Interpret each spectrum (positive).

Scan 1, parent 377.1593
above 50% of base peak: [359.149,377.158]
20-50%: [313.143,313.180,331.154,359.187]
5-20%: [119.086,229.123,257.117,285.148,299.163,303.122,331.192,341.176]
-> The ion is C20H25O7+. RT = 6.9 min

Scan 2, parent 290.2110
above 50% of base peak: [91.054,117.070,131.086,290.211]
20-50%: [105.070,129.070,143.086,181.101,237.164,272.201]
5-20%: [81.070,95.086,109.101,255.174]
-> The ion is C18H28NO2+. RT = 6.9 min

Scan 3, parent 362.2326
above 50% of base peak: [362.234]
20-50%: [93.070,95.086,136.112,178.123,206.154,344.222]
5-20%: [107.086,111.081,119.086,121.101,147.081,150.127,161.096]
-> Ion C21H32NO4+, likely [M+H]+ of C21H31NO4; structure open. RT = 6.9 min

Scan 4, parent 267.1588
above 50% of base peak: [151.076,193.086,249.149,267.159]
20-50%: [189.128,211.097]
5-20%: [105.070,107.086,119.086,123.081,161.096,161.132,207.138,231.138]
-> The ion is C15H23O4+. RT = 6.9 min

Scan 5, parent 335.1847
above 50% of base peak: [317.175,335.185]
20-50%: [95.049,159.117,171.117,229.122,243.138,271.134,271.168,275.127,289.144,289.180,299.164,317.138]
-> The ion is C19H27O5+. RT = 6.9 min

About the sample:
Source given for the study: environmental samples
Acquired on: Q Exactive
Sample metadata: method: C18 reverse phase, positive ESI, Q Exactive; extract: PPL solid-phase extraction, methanol elution; material: seawater dissolved organic matter; latitude and longitude as deposited: 34.85 N, 121.58 W
Title: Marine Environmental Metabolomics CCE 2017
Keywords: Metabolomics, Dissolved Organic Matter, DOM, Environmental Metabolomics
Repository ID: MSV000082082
